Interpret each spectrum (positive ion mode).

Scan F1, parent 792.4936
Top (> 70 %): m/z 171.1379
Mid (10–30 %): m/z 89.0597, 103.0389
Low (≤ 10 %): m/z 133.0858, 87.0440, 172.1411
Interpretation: Ion C36H74NO17+, likely [M+NH4]+ of C36H70O17; structure open. Estimated probability 0.95. It comes off at 321 s.
Annotated peaks: 87.0440 C4H7O2+ | 89.0597 C4H9O2+ | 103.0389 C4H7O3+ | 171.1379 C10H19O2+

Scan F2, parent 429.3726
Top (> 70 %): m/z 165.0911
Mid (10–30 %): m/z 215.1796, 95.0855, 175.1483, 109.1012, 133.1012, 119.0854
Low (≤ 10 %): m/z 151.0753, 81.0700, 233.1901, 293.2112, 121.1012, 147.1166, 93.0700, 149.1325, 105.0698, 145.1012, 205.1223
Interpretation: Tentative composition C29H49O2+. Estimated probability 0.83. It comes off at 347 s.
Annotated peaks: 81.0700 C6H9+ | 93.0700 C7H9+ | 95.0855 C7H11+ | 105.0698 C8H9+ | 109.1012 C8H13+ | 119.0854 C9H11+ | 121.1012 C9H13+ | 145.1012 C11H13+ | 147.1166 C11H15+ | 149.1325 C11H17+ | 151.0753 C9H11O2+ | 165.0911 C10H13O2+ | 175.1483 C13H19+ | 205.1223 C13H17O2+ | 215.1796 C16H23+ | 233.1901 C16H25O+ (loss of C13H24O)

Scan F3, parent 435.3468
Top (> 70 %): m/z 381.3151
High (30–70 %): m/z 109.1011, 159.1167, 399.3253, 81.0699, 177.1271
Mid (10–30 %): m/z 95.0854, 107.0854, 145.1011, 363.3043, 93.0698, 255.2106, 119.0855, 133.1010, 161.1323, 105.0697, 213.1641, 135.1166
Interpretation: Ion formula C27H47O4+; adduct and structure open. Estimated probability 1.00. It comes off at 303 s.
Annotated peaks: 81.0699 C6H9+ | 93.0698 C7H9+ | 95.0854 C7H11+ | 105.0697 C8H9+ | 107.0854 C8H11+ | 109.1011 C8H13+ | 119.0855 C9H11+ | 135.1166 C10H15+ | 145.1011 C11H13+ | 159.1167 C12H15+ | 161.1323 C12H17+ | 177.1271 C12H17O+ | 213.1641 C16H21+ | 363.3043 C27H39+ (loss of H8O4) | 381.3151 C27H41O+ (loss of 3 H2O) | 399.3253 C27H43O2+ (loss of 2 H2O)

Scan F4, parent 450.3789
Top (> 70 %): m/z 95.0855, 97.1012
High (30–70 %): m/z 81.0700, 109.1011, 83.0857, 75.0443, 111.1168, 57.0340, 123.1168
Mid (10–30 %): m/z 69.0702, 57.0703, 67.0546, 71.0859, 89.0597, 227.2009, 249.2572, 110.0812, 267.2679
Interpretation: Ion C24H52NO6+, likely [M+NH4]+ of C24H48O6; structure open. Estimated probability 0.96. It comes off at 414 s.
Annotated peaks: 57.0340 C3H5O+ | 57.0703 C4H9+ | 67.0546 C5H7+ | 69.0702 C5H9+ | 71.0859 C5H11+ | 75.0443 C3H7O2+ | 81.0700 C6H9+ | 83.0857 C6H11+ | 95.0855 C7H11+ | 97.1012 C7H13+ | 109.1011 C8H13+ | 111.1168 C8H15+ | 123.1168 C9H15+ | 227.2009 C14H27O2+

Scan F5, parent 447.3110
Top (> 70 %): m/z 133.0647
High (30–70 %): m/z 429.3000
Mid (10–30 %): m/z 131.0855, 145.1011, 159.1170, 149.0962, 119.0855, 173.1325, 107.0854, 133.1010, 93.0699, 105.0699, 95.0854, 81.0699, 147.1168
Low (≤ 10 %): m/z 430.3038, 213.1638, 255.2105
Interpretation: Tentative composition C27H43O5+. Estimated probability 0.74. It comes off at 287 s.
Annotated peaks: 81.0699 C6H9+ | 93.0699 C7H9+ | 95.0854 C7H11+ | 105.0699 C8H9+ | 107.0854 C8H11+ | 119.0855 C9H11+ | 131.0855 C10H11+ | 133.0647 C9H9O+ | 145.1011 C11H13+ | 147.1168 C11H15+ | 149.0962 C10H13O+ | 159.1170 C12H15+ | 173.1325 C13H17+ | 213.1638 C16H21+ | 255.2105 C19H27+ (loss of C8H16O5) | 429.3000 C27H41O4+ (loss of H2O)

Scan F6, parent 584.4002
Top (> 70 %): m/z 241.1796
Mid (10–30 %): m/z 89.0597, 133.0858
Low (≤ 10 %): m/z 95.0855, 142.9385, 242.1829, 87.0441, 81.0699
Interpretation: Ion C28H58NO11+, likely [M+NH4]+ of C28H54O11; structure open. Estimated probability 0.96. It comes off at 301 s.
Annotated peaks: 81.0699 C6H9+ | 87.0441 C4H7O2+ | 89.0597 C4H9O2+ | 95.0855 C7H11+ | 241.1796 C14H25O3+

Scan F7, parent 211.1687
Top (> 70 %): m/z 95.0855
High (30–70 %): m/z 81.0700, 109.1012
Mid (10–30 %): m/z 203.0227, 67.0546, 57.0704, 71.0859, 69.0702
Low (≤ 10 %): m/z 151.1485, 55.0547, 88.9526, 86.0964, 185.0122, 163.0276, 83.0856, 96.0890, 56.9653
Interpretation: Ion formula C13H23O2+; adduct and structure open. Estimated probability 0.99. It comes off at 352 s.
Annotated peaks: 55.0547 C4H7+ (loss of C9H16O2) | 57.0704 C4H9+ (loss of C9H14O2) | 67.0546 C5H7+ (loss of C8H16O2) | 69.0702 C5H9+ (loss of C8H14O2) | 71.0859 C5H11+ (loss of C8H12O2) | 81.0700 C6H9+ (loss of C7H14O2) | 83.0856 C6H11+ (loss of C7H12O2) | 95.0855 C7H11+ (loss of C6H12O2) | 109.1012 C8H13+ (loss of C5H10O2) | 151.1485 C11H19+ (loss of C2H4O2)

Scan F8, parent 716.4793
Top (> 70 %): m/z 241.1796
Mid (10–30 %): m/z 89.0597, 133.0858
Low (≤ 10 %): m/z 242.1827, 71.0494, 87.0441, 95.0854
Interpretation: Ion C34H70NO14+, likely [M+NH4]+ of C34H66O14; structure open. Estimated probability 0.99. It comes off at 308 s.
Annotated peaks: 71.0494 C4H7O+ | 87.0441 C4H7O2+ | 89.0597 C4H9O2+ | 95.0854 C7H11+ | 241.1796 C14H25O3+

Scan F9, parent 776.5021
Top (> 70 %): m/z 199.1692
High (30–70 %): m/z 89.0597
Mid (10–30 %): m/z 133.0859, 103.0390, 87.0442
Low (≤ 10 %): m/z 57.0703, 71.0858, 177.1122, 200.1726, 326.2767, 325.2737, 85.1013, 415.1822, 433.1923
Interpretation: Ion C36H74NO16+, likely [M+NH4]+ of C36H70O16; structure open. Estimated probability 0.96. It comes off at 358 s.
Annotated peaks: 57.0703 C4H9+ | 71.0858 C5H11+ | 85.1013 C6H13+ | 87.0442 C4H7O2+ | 89.0597 C4H9O2+ | 103.0390 C4H7O3+ | 177.1122 C8H17O4+ | 199.1692 C12H23O2+ | 325.2737 C20H37O3+ | 415.1822 C16H31O12+ | 433.1923 C16H33O13+
Chance of each structure for C36H70O16 [M+NH4]+: CCCCCCCCCC(=O)OCCOCCOCCOCCOCCOCCOCCOCCOCCOCCOCCOCCOCC(=O)O (0.45) | CCCCCCCCCC(=O)OCCOC(=O)COCCOCCOCCOCCOCCOCCOCCOCCOCCOCCOCCO (in silico) (0.05) | something else (0.50)

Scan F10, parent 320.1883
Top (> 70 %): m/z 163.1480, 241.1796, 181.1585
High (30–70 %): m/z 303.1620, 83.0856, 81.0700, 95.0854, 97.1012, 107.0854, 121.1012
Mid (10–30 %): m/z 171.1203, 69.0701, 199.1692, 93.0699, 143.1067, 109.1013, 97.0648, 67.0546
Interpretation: Ion formula C15H30NO4S+; adduct and structure open. Class: Carboxylic acids and derivatives. Estimated probability 1.00. It comes off at 289 s.
Annotated peaks: 67.0546 C5H7+ | 69.0701 C5H9+ | 81.0700 C6H9+ | 83.0856 C6H11+ | 93.0699 C7H9+ | 95.0854 C7H11+ | 97.0648 C6H9O+ | 97.1012 C7H13+ | 107.0854 C8H11+ | 109.1013 C8H13+ | 121.1012 C9H13+ (loss of C6H17NO4S) | 143.1067 C8H15O2+ (loss of C7H15NO2S) | 163.1480 C12H19+ (loss of C3H11NO4S) | 171.1203 C10H19S+ (loss of C5H11NO4) | 181.1585 C12H21O+ (loss of C3H9NO3S) | 199.1692 C12H23O2+ (loss of C3H7NO2S) | 241.1796 C14H25O3+ (loss of CH5NOS) | 303.1620 C15H27O4S+ (loss of NH3)

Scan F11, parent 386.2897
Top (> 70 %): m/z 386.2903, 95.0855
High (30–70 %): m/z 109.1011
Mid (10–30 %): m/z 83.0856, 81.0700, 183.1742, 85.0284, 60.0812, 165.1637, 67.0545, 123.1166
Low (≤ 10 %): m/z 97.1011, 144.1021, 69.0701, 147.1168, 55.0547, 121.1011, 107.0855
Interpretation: Ion formula C21H40NO5+; adduct and structure open. Estimated probability 1.00. It comes off at 336 s.
Annotated peaks: 55.0547 C4H7+ | 60.0812 C3H10N+ | 67.0545 C5H7+ | 69.0701 C5H9+ | 81.0700 C6H9+ | 83.0856 C6H11+ | 85.0284 C4H5O2+ | 95.0855 C7H11+ | 97.1011 C7H13+ | 107.0855 C8H11+ | 109.1011 C8H13+ | 121.1011 C9H13+ | 123.1166 C9H15+ | 144.1021 C7H14NO2+ | 147.1168 C11H15+ | 165.1637 C12H21+ | 183.1742 C12H23O+ | 386.2903 C21H40NO5+ (precursor)

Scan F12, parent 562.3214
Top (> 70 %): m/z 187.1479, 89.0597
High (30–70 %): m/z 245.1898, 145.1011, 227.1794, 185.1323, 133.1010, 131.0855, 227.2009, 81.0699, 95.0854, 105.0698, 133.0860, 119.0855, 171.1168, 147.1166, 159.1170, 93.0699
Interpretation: Ion C27H48NO11+, likely [M+NH4]+ of C27H44O11; structure open. Estimated probability 0.94. It comes off at 338 s.
Annotated peaks: 81.0699 C6H9+ | 89.0597 C4H9O2+ | 93.0699 C7H9+ | 95.0854 C7H11+ | 105.0698 C8H9+ | 119.0855 C9H11+ | 131.0855 C10H11+ | 145.1011 C11H13+ | 147.1166 C11H15+ | 159.1170 C12H15+ | 171.1168 C13H15+ | 185.1323 C14H17+ | 187.1479 C14H19+ | 227.1794 C17H23+ | 227.2009 C14H27O2+ | 245.1898 C17H25O+

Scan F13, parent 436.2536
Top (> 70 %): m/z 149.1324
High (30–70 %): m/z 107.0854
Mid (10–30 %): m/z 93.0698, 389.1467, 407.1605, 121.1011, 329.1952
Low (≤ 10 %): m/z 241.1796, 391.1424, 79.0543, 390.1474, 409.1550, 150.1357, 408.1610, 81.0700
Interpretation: Ion C20H38NO9+, likely [M+NH4]+ of C20H34O9; structure open. Estimated probability 0.93. It comes off at 331 s.
Annotated peaks: 79.0543 C6H7+ | 81.0700 C6H9+ | 93.0698 C7H9+ | 107.0854 C8H11+ | 121.1011 C9H13+ | 149.1324 C11H17+ | 241.1796 C14H25O3+ (loss of C6H13NO6) | 329.1952 C17H29O6+ (loss of C3H9NO3)

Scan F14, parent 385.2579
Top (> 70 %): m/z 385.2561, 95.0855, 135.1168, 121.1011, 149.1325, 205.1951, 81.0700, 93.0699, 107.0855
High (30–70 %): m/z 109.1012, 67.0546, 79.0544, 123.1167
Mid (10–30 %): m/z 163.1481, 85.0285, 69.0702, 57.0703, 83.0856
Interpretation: Ion C21H37O6+, likely [M+H]+ of C21H36O6; structure open. Estimated probability 0.85. It comes off at 402 s.
Annotated peaks: 57.0703 C4H9+ | 67.0546 C5H7+ | 69.0702 C5H9+ | 79.0544 C6H7+ | 81.0700 C6H9+ | 83.0856 C6H11+ | 85.0285 C4H5O2+ | 93.0699 C7H9+ | 95.0855 C7H11+ | 107.0855 C8H11+ | 109.1012 C8H13+ | 121.1011 C9H13+ | 123.1167 C9H15+ | 135.1168 C10H15+ | 149.1325 C11H17+ | 163.1481 C12H19+ | 205.1951 C15H25+ (loss of C6H12O6) | 385.2561 C21H37O6+ (precursor)

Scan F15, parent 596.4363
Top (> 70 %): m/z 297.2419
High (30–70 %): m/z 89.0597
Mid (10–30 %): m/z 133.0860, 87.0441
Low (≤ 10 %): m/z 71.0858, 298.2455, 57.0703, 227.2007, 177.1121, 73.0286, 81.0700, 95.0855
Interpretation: Ion C30H62NO10+, likely [M+NH4]+ of C30H58O10; structure open. Estimated probability 0.96. It comes off at 378 s.
Annotated peaks: 57.0703 C4H9+ | 71.0858 C5H11+ | 73.0286 C3H5O2+ | 81.0700 C6H9+ | 87.0441 C4H7O2+ | 89.0597 C4H9O2+ | 95.0855 C7H11+ | 177.1121 C8H17O4+ | 227.2007 C14H27O2+ | 297.2419 C18H33O3+

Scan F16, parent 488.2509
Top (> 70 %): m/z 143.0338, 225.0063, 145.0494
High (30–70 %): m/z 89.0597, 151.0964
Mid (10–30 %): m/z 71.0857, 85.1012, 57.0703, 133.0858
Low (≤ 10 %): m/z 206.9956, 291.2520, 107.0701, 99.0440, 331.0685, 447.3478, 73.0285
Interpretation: Ion C20H42NO10S+, likely [M+NH4]+ of C20H38O10S; structure open. Class: Fatty Acyls. Estimated probability 0.99. It comes off at 311 s.
Annotated peaks: 57.0703 C4H9+ | 71.0857 C5H11+ | 73.0285 C3H5O2+ | 85.1012 C6H13+ | 89.0597 C4H9O2+ | 99.0440 C5H7O2+ | 107.0701 C4H11O3+ | 143.0338 C6H7O4+ | 145.0494 C6H9O4+ | 151.0964 C6H15O4+ | 206.9956 C6H7O6S+ | 225.0063 C6H9O7S+ | 291.2520 C16H35O4+ (loss of C4H7NO6S) | 331.0685 C10H19O10S+ (loss of C10H23N)
Chance of each structure for C20H38O10S [M+NH4]+: CCCCCCCCCCOCCOCCOCCOC(=O)CC(C(=O)O)S(=O)(=O)O (in silico) (0.08) | CCCCCCCCCCOCCOCCOCCOC(=O)C(CC(=O)O)S(=O)(=O)O (in silico) (0.06) | something else (0.86)

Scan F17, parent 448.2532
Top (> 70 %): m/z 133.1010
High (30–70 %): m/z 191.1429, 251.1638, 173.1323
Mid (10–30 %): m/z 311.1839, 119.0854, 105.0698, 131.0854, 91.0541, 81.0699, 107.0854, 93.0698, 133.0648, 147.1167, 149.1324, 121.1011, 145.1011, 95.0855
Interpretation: Level 3: related to the [M+NH4]+ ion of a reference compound, CC(=O)CCC1=C(C)C(OC2OC(CO)C(O)C(O)C2O)C(O)CC1(C)C, with +C2H2O (+42.0106 Da). That gives C21H34O9 ([M+NH4]+). Treat the relationship as a lead only. It comes off at 297 s.
Annotated peaks: 81.0699 C6H9+ | 91.0541 C7H7+ | 93.0698 C7H9+ | 95.0855 C7H11+ | 105.0698 C8H9+ | 107.0854 C8H11+ | 119.0854 C9H11+ | 121.1011 C9H13+ | 131.0854 C10H11+ | 133.0648 C9H9O+ | 145.1011 C11H13+ | 147.1167 C11H15+ | 149.1324 C11H17+ | 173.1323 C13H17+ | 191.1429 C13H19O+ | 251.1638 C15H23O3+ (loss of C6H15NO6)

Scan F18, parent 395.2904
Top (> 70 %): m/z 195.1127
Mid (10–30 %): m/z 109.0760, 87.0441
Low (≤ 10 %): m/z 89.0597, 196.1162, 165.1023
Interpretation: C22H39N2O4+ fits the precursor and fragments; [M+H]+ of C22H38N2O4. Structure not assigned. It comes off at 366 s.
Annotated peaks: 87.0441 C4H7O2+ | 109.0760 C6H9N2+ | 165.1023 C9H13N2O+ | 195.1127 C10H15N2O2+

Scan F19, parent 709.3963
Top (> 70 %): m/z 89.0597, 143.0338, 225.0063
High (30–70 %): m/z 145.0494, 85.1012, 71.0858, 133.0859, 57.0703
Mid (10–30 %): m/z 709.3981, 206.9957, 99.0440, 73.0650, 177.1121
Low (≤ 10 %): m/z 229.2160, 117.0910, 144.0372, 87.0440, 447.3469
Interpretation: Ion C32H62NaO15+, likely [M+Na]+ of C32H62O15; structure open. Class: Carboxylic acids and derivatives. Another ion of the same compound would help confirm this. Estimated probability 0.93. It comes off at 320 s.
Annotated peaks: 57.0703 C4H9+ | 71.0858 C5H11+ | 73.0650 C4H9O+ | 85.1012 C6H13+ | 87.0440 C4H7O2+ | 89.0597 C4H9O2+ | 99.0440 C5H7O2+ | 117.0910 C6H13O2+ | 143.0338 C6H7O4+ | 145.0494 C6H9O4+ | 177.1121 C8H17O4+ | 229.2160 C14H29O2+ | 709.3981 C32H62NaO15+ (precursor)

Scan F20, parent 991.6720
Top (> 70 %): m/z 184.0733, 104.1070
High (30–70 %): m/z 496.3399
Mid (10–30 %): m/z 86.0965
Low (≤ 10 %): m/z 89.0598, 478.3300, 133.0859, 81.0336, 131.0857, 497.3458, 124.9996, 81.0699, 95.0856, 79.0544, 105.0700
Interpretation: Ion formula C48H101N2O14P2+; adduct and structure open. Estimated probability 0.98. It comes off at 375 s.
Annotated peaks: 79.0544 C6H7+ | 81.0336 C5H5O+ | 81.0699 C6H9+ | 86.0965 C5H12N+ | 95.0856 C7H11+ | 104.1070 C5H14NO+ | 105.0700 C8H9+ | 124.9996 C2H6O4P+ | 131.0857 C10H11+ | 184.0733 C5H15NO4P+ | 496.3399 C24H51NO7P+

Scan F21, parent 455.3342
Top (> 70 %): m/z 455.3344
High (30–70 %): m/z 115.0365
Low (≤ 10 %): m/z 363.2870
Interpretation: Ion formula C24H48NaO6+; adduct and structure open. Estimated probability 0.99. It comes off at 413 s.
Annotated peaks: 115.0365 C3H8NaO3+ | 363.2870 C21H40NaO3+ (loss of C3H8O3) | 455.3344 C24H48NaO6+ (precursor)

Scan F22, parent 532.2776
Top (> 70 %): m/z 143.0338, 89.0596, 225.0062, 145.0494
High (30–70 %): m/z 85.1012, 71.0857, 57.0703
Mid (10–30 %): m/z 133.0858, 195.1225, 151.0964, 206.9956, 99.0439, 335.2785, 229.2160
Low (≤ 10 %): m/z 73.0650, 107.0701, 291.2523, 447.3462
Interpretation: Ion C22H46NO11S+, likely [M+NH4]+ of C22H42O11S; structure open. Estimated probability 0.95. It comes off at 312 s.
Annotated peaks: 57.0703 C4H9+ | 71.0857 C5H11+ | 73.0650 C4H9O+ | 85.1012 C6H13+ | 89.0596 C4H9O2+ | 99.0439 C5H7O2+ | 107.0701 C4H11O3+ | 143.0338 C6H7O4+ | 145.0494 C6H9O4+ | 151.0964 C6H15O4+ | 195.1225 C8H19O5+ | 206.9956 C6H7O6S+ | 225.0062 C6H9O7S+ | 229.2160 C14H29O2+ | 291.2523 C16H35O4+ | 335.2785 C18H39O5+ (loss of C4H7NO6S)

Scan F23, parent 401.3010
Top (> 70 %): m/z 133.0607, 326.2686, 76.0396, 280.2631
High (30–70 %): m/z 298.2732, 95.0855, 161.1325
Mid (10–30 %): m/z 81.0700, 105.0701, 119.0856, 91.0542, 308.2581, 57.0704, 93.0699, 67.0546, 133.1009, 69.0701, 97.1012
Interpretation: Ion C21H41N2O5+, likely [M+H]+ of C21H40N2O5; structure open. Estimated probability 0.95. It comes off at 383 s.
Annotated peaks: 57.0704 C4H9+ | 67.0546 C5H7+ | 69.0701 C5H9+ | 76.0396 C2H6NO2+ | 81.0700 C6H9+ | 91.0542 C7H7+ | 93.0699 C7H9+ | 95.0855 C7H11+ | 97.1012 C7H13+ | 105.0701 C8H9+ | 119.0856 C9H11+ | 133.0607 C4H9N2O3+ | 161.1325 C12H17+ | 280.2631 C18H34NO+ (loss of C3H7NO4) | 298.2732 C18H36NO2+ (loss of C3H5NO3) | 308.2581 C19H34NO2+ (loss of C2H7NO3) | 326.2686 C19H36NO3+ (loss of C2H5NO2)
Chance of each structure for C21H40N2O5 [M+H]+: CCCCCCCCCCCCCCC(O)CC(=O)NCC(=O)NCC(=O)O (in silico) (0.11) | something else (0.89)

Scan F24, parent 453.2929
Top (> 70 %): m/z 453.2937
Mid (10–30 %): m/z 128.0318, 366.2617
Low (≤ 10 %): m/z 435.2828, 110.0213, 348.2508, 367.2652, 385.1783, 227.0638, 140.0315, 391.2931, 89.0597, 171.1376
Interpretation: Ion C22H42N2NaO6+, likely [M+Na]+ of C22H42N2O6; structure open. Estimated probability 0.98. It comes off at 372 s.
Annotated peaks: 110.0213 C3H5NNaO2+ | 128.0318 C3H7NNaO3+ | 140.0315 C4H7NNaO3+ | 171.1376 C10H19O2+ | 227.0638 C7H12N2NaO5+ | 348.2508 C19H35NNaO3+ (loss of C3H7NO3) | 366.2617 C19H37NNaO4+ (loss of C3H5NO2) | 391.2931 C21H40N2NaO3+ (loss of CH2O3) | 435.2828 C22H40N2NaO5+ (loss of H2O) | 453.2937 C22H42N2NaO6+ (precursor)
Chance of each structure for C22H42N2O6 [M+Na]+: N-3-hydroxy-13-methyl-hexadecanoyl glycyl-serine, CC(C)CCCCCCCCCCCC(O)CC(=O)NCC(=O)NC(CO)C(=O)O (0.10) | something else (0.90)

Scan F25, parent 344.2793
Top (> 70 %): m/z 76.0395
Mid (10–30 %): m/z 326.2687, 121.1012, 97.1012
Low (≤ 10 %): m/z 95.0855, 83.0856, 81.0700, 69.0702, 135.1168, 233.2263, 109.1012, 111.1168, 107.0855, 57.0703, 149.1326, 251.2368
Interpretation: Ion formula C19H38NO4+; adduct and structure open. Class: Carboxylic acids and derivatives. Estimated probability 1.00. It comes off at 399 s.
Annotated peaks: 57.0703 C4H9+ | 69.0702 C5H9+ | 76.0395 C2H6NO2+ | 81.0700 C6H9+ | 83.0856 C6H11+ | 95.0855 C7H11+ | 97.1012 C7H13+ | 107.0855 C8H11+ | 109.1012 C8H13+ | 111.1168 C8H15+ | 121.1012 C9H13+ | 135.1168 C10H15+ | 149.1326 C11H17+ (loss of C8H21NO4) | 233.2263 C17H29+ (loss of C2H9NO4) | 251.2368 C17H31O+ (loss of C2H7NO3) | 326.2687 C19H36NO3+ (loss of H2O)

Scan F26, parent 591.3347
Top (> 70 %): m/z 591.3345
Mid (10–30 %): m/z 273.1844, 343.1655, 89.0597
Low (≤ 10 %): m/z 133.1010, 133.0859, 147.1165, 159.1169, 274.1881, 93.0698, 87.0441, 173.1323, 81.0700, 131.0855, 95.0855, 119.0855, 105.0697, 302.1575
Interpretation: Ion C27H52NaO12+, likely [M+Na]+ of C27H52O12; structure open. Another ion of the same compound would help confirm this. Estimated probability 0.91. It comes off at 341 s.
Annotated peaks: 81.0700 C6H9+ | 87.0441 C4H7O2+ | 89.0597 C4H9O2+ | 93.0698 C7H9+ | 95.0855 C7H11+ | 105.0697 C8H9+ | 119.0855 C9H11+ | 131.0855 C10H11+ | 147.1165 C11H15+ | 159.1169 C12H15+ | 173.1323 C13H17+ | 273.1844 C18H25O2+ | 591.3345 C27H52NaO12+ (precursor)

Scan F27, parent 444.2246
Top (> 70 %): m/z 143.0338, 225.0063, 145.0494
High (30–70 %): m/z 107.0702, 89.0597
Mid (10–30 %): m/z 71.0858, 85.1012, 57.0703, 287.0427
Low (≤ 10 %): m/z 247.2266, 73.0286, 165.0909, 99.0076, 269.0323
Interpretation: Ion C18H38NO9S+, likely [M+NH4]+ of C18H34O9S; structure open. Estimated probability 0.97. It comes off at 308 s.
Annotated peaks: 57.0703 C4H9+ | 71.0858 C5H11+ | 73.0286 C3H5O2+ | 85.1012 C6H13+ | 89.0597 C4H9O2+ | 99.0076 C4H3O3+ | 107.0702 C4H11O3+ | 143.0338 C6H7O4+ | 145.0494 C6H9O4+ | 165.0909 C10H13O2+ | 225.0063 C6H9O7S+ | 247.2266 C14H31O3+ (loss of C4H7NO6S) | 287.0427 C8H15O9S+ (loss of C10H23N)
Chance of each structure for C18H34O9S [M+NH4]+: CCCCCCCCCCOCCOCCOC(=O)CC(C(=O)O)S(=O)(=O)O (in silico) (0.08) | CCCCCCCCCCOCCOCCOC(=O)C(CC(=O)O)S(=O)(=O)O (in silico) (0.05) | something else (0.87)

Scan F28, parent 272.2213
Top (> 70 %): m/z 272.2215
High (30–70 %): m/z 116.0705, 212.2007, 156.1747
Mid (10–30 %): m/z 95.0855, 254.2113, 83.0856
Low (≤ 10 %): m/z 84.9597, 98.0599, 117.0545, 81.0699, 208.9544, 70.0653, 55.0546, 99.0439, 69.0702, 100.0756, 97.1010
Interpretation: Ion formula C15H30NO3+; adduct and structure open. Estimated probability 0.95. It comes off at 305 s.
Annotated peaks: 55.0546 C4H7+ | 69.0702 C5H9+ | 70.0653 C4H8N+ | 81.0699 C6H9+ (loss of C9H21NO3) | 83.0856 C6H11+ (loss of C9H19NO3) | 95.0855 C7H11+ (loss of C8H19NO3) | 97.1010 C7H13+ (loss of C8H17NO3) | 98.0599 C5H8NO+ (loss of C10H22O2) | 99.0439 C5H7O2+ (loss of C10H23NO) | 100.0756 C5H10NO+ (loss of C10H20O2) | 116.0705 C5H10NO2+ (loss of C10H20O) | 117.0545 C5H9O3+ (loss of C10H21N) | 156.1747 C10H22N+ (loss of C5H8O3) | 212.2007 C13H26NO+ (loss of C2H4O2) | 254.2113 C15H28NO2+ (loss of H2O) | 272.2215 C15H30NO3+ (precursor)

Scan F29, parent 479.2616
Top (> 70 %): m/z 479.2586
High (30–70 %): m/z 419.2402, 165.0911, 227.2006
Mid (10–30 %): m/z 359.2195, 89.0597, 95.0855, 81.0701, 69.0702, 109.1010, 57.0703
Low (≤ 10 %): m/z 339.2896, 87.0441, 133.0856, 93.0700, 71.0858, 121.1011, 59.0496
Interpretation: Ion C24H40NaO8+, likely [M+Na]+ of C24H40O8; structure open. Estimated probability 0.97. It comes off at 382 s.
Annotated peaks: 57.0703 C4H9+ | 59.0496 C3H7O+ | 69.0702 C5H9+ | 71.0858 C5H11+ | 81.0701 C6H9+ | 87.0441 C4H7O2+ | 89.0597 C4H9O2+ | 93.0700 C7H9+ | 95.0855 C7H11+ | 109.1010 C8H13+ | 121.1011 C9H13+ | 165.0911 C10H13O2+ | 227.2006 C14H27O2+ | 339.2896 C21H39O3+ (loss of C3HNaO5) | 359.2195 C20H32NaO4+ (loss of C4H8O4) | 419.2402 C22H36NaO6+ (loss of C2H4O2) | 479.2586 C24H40NaO8+ (precursor)

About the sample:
Organism or sample type: Homo sapiens
Instrument: Q Exactive
Study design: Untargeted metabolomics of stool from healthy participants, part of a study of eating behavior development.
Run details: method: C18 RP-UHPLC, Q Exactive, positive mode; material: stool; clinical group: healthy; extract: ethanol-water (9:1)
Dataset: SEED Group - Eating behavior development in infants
